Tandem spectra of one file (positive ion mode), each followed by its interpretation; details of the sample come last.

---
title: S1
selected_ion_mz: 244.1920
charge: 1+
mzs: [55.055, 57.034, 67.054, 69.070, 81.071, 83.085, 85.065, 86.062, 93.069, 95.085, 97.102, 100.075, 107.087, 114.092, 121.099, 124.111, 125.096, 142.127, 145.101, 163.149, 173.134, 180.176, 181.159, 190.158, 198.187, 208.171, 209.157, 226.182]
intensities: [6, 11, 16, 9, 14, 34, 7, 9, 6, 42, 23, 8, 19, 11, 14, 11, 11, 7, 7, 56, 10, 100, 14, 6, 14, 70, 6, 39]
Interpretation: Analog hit: Brassylic acid | O=C(O)CCCCCCCCCCCC(=O)O | [M+H]+ | delta -0.9840 | +HN -O. That gives C13H25NO3 ([M+H]+). The scaffold is a hypothesis. RT 791 s.
Peak formulas, by exact mass: 55.055: C4H7+ | 67.054: C5H7+ | 69.070: C5H9+ | 81.071: C6H9+ | 83.085: C6H11+ | 85.065: C5H9O+ | 93.069: C7H9+ | 95.085: C7H11+ | 97.102: C7H13+ | 114.092: C6H12NO+ | 125.096: C8H13O+ | 163.149: C12H19+ | 173.134: C13H17+ | 180.176: C12H22N+ | 181.159: C12H21O+ | 198.187: C12H24NO+ | 208.171: C13H22NO+ | 226.182: C13H24NO2+

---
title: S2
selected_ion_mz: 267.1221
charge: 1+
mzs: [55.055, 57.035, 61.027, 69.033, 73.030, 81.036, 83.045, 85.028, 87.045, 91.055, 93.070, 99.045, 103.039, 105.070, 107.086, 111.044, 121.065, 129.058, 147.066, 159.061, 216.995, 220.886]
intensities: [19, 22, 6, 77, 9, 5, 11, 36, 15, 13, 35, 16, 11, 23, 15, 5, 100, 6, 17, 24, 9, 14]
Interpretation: The ion is C14H19O5+. (p = 1.00). RT 800 s.
Structure candidates for C14H20O6 [M+H-H2O]+, most likely first: 0.06 Cc1ccc(C2OC(CO)C(O)C(C(O)CO)O2)cc1 | 0.06 Cc1ccc(C2OCC(O)C(C(O)C(O)CO)O2)cc1 | 0.88 something else
Peak formulas, by exact mass: 55.055: C4H7+ | 61.027: C2H5O2+ | 69.033: C4H5O+ | 85.028: C4H5O2+ | 87.045: C4H7O2+ | 91.055: C7H7+ | 93.070: C7H9+ | 99.045: C5H7O2+ | 103.039: C4H7O3+ | 105.070: C8H9+ | 107.086: C8H11+ | 111.044: C6H7O2+ | 121.065: C8H9O+ | 147.066: C6H11O4+

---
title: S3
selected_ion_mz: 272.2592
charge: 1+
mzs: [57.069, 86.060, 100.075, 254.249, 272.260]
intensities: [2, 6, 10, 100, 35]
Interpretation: C16H34NO2+; most likely C16H33NO2 as [M+H]+. No structure assigned. (p = 0.81). RT 827 s.
Structure candidates for C16H33NO2 [M+H]+, most likely first: 0.11 CCCCCCCCCCCCN1CCOC(O)C1 (in silico) | 0.89 something else
Peak formulas, by exact mass: 86.060: C4H8NO+ | 100.075: C5H10NO+ | 254.249: C16H32NO+ | 272.260: precursor

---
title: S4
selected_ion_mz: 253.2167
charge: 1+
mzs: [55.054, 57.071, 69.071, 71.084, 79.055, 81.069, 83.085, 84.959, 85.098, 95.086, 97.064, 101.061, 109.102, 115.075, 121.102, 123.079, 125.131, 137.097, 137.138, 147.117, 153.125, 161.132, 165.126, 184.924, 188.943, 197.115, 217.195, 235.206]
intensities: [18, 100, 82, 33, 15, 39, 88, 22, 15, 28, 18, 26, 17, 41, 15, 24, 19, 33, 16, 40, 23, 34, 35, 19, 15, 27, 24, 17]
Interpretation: The ion is C16H29O2+. (p = 0.98). RT 860 s.
Peak formulas, by exact mass: 55.054: C4H7+ | 57.071: C4H9+ | 69.071: C5H9+ | 79.055: C6H7+ | 81.069: C6H9+ | 83.085: C6H11+ | 95.086: C7H11+ | 97.064: C6H9O+ | 101.061: C5H9O2+ | 109.102: C8H13+ | 115.075: C6H11O2+ | 121.102: C9H13+ | 137.097: C9H13O+ | 217.195: C16H25+ | 235.206: C16H27O+

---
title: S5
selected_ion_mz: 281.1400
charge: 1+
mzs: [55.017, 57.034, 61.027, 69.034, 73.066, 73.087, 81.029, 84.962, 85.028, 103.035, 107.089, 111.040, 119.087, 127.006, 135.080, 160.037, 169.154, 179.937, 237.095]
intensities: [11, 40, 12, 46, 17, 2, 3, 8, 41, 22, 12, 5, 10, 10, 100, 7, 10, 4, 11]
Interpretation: The ion is C15H21O5+. (p = 1.00). RT 864 s.
Structure candidates for C15H22O6 [M+H-H2O]+, most likely first: 0.27 Cc1ccc(C2OC(CO)C(O)C(C(O)CO)O2)cc1C | 0.09 Cc1ccc(C2OCC(O)C(C(O)C(O)CO)O2)cc1C | 0.07 Cc1ccc(C2OCC(O)C(C(O)C(O)CO)O2)c(C)c1 | 0.57 something else
Peak formulas, by exact mass: 55.017: C3H3O+ | 57.034: C3H5O+ | 61.027: C2H5O2+ | 69.034: C4H5O+ | 73.066: C4H9O+ | 85.028: C4H5O2+ | 135.080: C9H11O+

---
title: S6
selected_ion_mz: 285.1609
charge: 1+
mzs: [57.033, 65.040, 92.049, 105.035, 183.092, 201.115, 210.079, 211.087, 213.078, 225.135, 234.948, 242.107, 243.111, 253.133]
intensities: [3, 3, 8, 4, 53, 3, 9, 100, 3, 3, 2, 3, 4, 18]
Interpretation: C17H21N2O2+; most likely C17H20N2O2 as [M+H]+. No structure assigned. (p = 0.94). RT 875 s.
Peak formulas, by exact mass: 92.049: C6H6N+ | 183.092: C12H11N2+ | 211.087: C13H11N2O+ | 253.133: C16H17N2O+

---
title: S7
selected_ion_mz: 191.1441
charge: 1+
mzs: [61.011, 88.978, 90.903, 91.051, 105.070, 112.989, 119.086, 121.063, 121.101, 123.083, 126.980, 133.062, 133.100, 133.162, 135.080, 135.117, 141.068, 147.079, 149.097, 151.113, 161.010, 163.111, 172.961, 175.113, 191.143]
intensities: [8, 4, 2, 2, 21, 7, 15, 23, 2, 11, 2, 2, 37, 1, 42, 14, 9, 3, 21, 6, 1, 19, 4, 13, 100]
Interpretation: The ion is C13H19O+. (p = 1.00). RT 878 s.
Peak formulas, by exact mass: 105.070: C8H9+ | 119.086: C9H11+ | 121.101: C9H13+ | 135.080: C9H11O+ | 135.117: C10H15+ | 149.097: C10H13O+ | 151.113: C10H15O+ | 163.111: C11H15O+ | 175.113: C12H15O+ | 191.143: precursor

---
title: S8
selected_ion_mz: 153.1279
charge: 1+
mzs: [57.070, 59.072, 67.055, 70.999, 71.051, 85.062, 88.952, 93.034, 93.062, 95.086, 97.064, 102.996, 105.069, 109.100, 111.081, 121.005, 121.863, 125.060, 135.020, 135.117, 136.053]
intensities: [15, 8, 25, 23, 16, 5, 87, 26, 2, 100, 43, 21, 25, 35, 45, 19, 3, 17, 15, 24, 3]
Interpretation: The ion is C10H17O+. (p = 0.99). RT 883 s.
Peak formulas, by exact mass: 57.070: C4H9+ | 67.055: C5H7+ | 95.086: C7H11+ | 97.064: C6H9O+ | 105.069: C8H9+ | 109.100: C8H13+ | 111.081: C7H11O+ | 135.117: C10H15+

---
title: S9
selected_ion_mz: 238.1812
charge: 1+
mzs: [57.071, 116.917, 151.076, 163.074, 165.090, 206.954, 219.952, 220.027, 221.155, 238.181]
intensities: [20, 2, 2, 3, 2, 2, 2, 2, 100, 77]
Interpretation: The ion is C14H24NO2+. (p = 0.99). RT 886 s.
Peak formulas, by exact mass: 57.071: C4H9+ | 221.155: C14H21O2+ | 238.181: precursor

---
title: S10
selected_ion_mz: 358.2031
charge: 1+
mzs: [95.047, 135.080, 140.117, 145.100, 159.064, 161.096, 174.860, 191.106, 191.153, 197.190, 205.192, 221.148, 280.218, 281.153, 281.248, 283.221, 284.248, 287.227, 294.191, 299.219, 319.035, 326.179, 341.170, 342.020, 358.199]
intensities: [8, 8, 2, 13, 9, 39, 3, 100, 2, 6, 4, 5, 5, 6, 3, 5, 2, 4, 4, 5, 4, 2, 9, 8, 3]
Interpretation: The ion is C21H28NO4+. Class: Benzene and substituted derivatives. (p = 1.00). RT 887 s.
Peak formulas, by exact mass: 135.080: C9H11O+ | 161.096: C11H13O+ | 191.106: C12H15O2+ | 281.153: C19H21O2+ | 358.199: precursor

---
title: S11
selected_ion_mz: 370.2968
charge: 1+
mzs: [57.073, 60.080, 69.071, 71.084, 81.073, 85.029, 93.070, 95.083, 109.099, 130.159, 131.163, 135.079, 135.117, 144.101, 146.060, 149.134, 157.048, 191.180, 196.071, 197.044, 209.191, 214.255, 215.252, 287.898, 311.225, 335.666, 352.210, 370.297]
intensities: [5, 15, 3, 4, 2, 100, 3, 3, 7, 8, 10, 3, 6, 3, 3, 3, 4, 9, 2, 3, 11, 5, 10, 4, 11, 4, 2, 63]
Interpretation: Lipid: CAR 14:1 (C21H39NO4, [M+H]+). RT 888 s.
Peak formulas, by exact mass: 60.080: C3H10N+ | 85.029: C4H5O2+ | 130.159: C8H20N+ | 135.117: C10H15+ | 191.180: C14H23+ | 209.191: C14H25O+ | 214.255: C14H32N+ | 370.297: precursor

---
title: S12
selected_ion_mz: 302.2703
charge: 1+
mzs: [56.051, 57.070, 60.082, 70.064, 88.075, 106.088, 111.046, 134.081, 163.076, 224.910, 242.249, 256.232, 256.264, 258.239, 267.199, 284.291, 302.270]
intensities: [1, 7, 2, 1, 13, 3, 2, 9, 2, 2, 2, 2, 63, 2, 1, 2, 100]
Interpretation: C17H36NO3+; most likely C17H35NO3 as [M+H]+. No structure assigned. Class: Carboxylic acids and derivatives. (p = 0.97). RT 900 s.
Peak formulas, by exact mass: 57.070: C4H9+ | 88.075: C4H10NO+ | 134.081: C5H12NO3+ | 256.264: C16H34NO+ | 302.270: precursor

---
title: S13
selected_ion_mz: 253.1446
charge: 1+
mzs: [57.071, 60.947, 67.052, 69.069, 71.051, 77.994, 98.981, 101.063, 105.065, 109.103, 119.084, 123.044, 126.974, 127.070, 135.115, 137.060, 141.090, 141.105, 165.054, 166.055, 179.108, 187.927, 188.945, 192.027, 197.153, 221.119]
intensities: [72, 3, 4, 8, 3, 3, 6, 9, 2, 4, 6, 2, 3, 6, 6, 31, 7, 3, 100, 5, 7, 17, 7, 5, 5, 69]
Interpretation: C14H21O4+; most likely C14H20O4 as [M+H]+. No structure assigned. (p = 0.93). RT 903 s.
Peak formulas, by exact mass: 57.071: C4H9+ | 137.060: C8H9O2+ | 141.090: C8H13O2+ | 165.054: C9H9O3+ | 179.108: C11H15O2+ | 197.153: C12H21O2+ | 221.119: C13H17O3+

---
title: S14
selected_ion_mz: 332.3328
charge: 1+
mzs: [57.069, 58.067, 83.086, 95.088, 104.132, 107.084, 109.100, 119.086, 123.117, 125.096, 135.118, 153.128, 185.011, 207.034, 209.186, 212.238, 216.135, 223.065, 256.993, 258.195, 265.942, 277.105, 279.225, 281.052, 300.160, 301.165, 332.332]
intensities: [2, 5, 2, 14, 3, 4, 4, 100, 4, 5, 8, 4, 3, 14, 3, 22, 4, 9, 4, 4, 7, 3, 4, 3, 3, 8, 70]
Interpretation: The ion is C23H42N+. (p = 0.99). RT 909 s.
Peak formulas, by exact mass: 119.086: C9H11+ | 135.118: C10H15+ | 212.238: C14H30N+ | 332.332: precursor

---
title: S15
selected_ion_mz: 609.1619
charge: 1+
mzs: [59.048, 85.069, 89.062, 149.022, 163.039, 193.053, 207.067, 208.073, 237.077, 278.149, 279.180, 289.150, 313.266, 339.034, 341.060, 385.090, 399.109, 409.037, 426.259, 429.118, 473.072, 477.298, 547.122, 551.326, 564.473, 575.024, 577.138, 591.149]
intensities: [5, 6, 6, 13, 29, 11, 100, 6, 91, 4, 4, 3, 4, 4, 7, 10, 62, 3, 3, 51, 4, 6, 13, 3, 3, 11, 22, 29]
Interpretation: C31H29O13+; most likely C31H28O13 as [M+H]+. No structure assigned. (p = 0.93). RT 929 s.
Peak formulas, by exact mass: 59.048: C3H7O+ | 163.039: C9H7O3+ | 207.067: C11H11O4+ | 237.077: C12H13O5+ | 385.090: C20H17O8+ | 399.109: C21H19O8+ | 429.118: C22H21O9+ | 547.122: C29H23O11+ | 577.138: C30H25O12+ | 591.149: C31H27O12+

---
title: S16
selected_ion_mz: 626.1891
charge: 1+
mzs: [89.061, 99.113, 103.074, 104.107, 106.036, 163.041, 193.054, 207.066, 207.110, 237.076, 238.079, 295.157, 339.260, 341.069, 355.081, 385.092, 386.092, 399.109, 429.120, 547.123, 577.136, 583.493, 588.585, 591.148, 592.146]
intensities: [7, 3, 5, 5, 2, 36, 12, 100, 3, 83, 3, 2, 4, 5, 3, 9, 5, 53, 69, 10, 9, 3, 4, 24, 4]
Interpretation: The ion is C31H32NO13+. (p = 0.94). RT 929 s.
Peak formulas, by exact mass: 89.061: C4H9O2+ | 193.054: C13H7NO+• | 207.066: C11H11O4+ | 237.076: C12H13O5+ | 385.092: C20H17O8+ | 386.092: C12H20NO13+ | 399.109: C21H19O8+ | 429.120: C22H21O9+ | 547.123: C29H23O11+ | 577.136: C30H25O12+ | 591.148: C31H27O12+ | 592.146: C30H26NO12+

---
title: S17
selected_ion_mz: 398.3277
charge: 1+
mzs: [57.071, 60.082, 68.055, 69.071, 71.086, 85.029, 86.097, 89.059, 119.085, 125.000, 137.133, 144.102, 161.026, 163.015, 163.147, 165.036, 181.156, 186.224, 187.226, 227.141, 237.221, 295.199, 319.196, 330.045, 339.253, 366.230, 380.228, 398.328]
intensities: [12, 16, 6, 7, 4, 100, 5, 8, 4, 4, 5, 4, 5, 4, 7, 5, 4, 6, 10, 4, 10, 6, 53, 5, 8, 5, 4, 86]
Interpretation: acylcarnitine; CAR 16:1; C23H43NO4; [M+H]+. Double-bond position and branching are not determined. RT 933 s.
Peak formulas, by exact mass: 57.071: C4H9+ | 60.082: C3H10N+ | 69.071: C5H9+ | 71.086: C5H11+ | 85.029: C4H5O2+ | 86.097: C5H12N+ | 119.085: C9H11+ | 137.133: C10H17+ | 144.102: C7H14NO2+ | 163.147: C12H19+ | 237.221: C16H29O+ | 339.253: C20H35O4+ | 398.328: precursor

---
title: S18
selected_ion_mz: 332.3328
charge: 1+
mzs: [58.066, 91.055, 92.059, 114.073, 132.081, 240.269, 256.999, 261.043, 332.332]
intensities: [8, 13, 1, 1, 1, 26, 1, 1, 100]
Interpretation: The ion is C23H42N+. Class: Benzene and substituted derivatives. (p = 1.00). RT 940 s.
Peak formulas, by exact mass: 58.066: C3H8N+ | 91.055: C7H7+ | 240.269: C16H34N+ | 332.332: precursor

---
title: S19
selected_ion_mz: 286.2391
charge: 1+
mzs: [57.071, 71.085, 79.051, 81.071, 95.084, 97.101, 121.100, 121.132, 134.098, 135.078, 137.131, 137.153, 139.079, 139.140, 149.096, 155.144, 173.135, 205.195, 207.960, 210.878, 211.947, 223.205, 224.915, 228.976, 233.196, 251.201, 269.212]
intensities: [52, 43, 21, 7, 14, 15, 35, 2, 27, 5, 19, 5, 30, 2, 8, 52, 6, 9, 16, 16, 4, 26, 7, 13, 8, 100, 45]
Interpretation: The ion is C16H32NO3+. (p = 0.99). RT 941 s.
Peak formulas, by exact mass: 57.071: C4H9+ | 71.085: C5H11+ | 97.101: C7H13+ | 121.100: C9H13+ | 149.096: C10H13O+ | 155.144: C10H19O+ | 205.195: C15H25+ | 223.205: C15H27O+ | 251.201: C16H27O2+ | 269.212: C16H29O3+

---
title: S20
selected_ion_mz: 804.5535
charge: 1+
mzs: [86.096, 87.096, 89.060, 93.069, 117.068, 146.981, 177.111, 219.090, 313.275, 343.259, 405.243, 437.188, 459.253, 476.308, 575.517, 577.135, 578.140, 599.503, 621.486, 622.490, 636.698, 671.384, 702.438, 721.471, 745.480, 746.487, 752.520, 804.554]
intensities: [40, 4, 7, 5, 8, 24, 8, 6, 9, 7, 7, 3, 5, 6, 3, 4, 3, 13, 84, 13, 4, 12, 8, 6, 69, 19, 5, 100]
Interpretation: [M+Na]+ of C44H80NO8P. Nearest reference: PC 36:4; the fit is partial. Belongs to phosphatidylcholine. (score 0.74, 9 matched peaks). RT 948 s.
Peak formulas, by exact mass: 86.096: C5H12N+ | 313.275: C19H37O3+ | 745.480: C41H71NaO8P+ | 804.554: precursor

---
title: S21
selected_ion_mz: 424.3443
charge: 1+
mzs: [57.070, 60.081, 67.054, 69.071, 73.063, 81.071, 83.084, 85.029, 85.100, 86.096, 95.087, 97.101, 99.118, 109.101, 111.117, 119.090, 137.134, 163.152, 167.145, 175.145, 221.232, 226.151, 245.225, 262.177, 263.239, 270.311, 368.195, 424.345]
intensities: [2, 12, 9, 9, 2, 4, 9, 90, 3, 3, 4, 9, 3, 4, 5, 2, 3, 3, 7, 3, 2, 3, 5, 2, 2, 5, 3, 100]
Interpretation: The ion is C25H46NO4+. Class: Fatty Acyls. (p = 1.00). RT 950 s.
Peak formulas, by exact mass: 60.081: C3H10N+ | 67.054: C5H7+ | 69.071: C5H9+ | 81.071: C6H9+ | 85.029: C4H5O2+ | 97.101: C7H13+ | 109.101: C8H13+ | 111.117: C8H15+ | 245.225: C18H29+ | 424.345: precursor

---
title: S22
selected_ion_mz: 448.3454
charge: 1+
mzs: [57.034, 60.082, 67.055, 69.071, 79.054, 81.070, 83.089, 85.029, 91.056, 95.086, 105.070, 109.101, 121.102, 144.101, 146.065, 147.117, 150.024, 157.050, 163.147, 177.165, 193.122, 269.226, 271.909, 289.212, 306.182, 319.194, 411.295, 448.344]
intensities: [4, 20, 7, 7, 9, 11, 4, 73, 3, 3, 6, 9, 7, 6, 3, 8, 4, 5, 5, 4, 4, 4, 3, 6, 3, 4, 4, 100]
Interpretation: Tentative: CAR 20:4 (C27H45NO4, [M+H]+). Double-bond position and branching are not determined. (acylcarnitine). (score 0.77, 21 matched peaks). RT 950 s.
Peak formulas, by exact mass: 60.082: C3H10N+ | 67.055: C5H7+ | 69.071: C5H9+ | 79.054: C6H7+ | 81.070: C6H9+ | 85.029: C4H5O2+ | 95.086: C7H11+ | 105.070: C8H9+ | 109.101: C8H13+ | 121.102: C9H13+ | 147.117: C11H15+ | 157.050: C7H9O4+ | 163.147: C12H19+ | 177.165: C13H21+ | 269.226: C20H29+ | 448.344: precursor

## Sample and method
Source: Mus musculus
Instrument: 6545 Q-TOF LC/MS
Preparation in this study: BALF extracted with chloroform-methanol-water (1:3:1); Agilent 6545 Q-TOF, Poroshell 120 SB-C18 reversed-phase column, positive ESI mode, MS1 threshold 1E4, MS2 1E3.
Study design: Bronchoalveolar lavage fluid from mice with or without induced acute respiratory distress syndrome (ARDS) was profiled by untargeted LC-MS/MS. ARDS mice received sham, LPS, or engineered extracellular vesicles (IL4 or IL10) treatments, compared with healthy controls.
Treatment: no ARDS, untreated
Material: bronchoalveolar lavage fluid
Extract: chloroform-methanol-water (1:3:1)
Health: healthy
Latitude and longitude as deposited: 40.00 N, 83.02 W
Dataset: Untargeted metabolomics of mice BALF (treatment of ARDS with EVs) (POS mode 1E4 1E3)
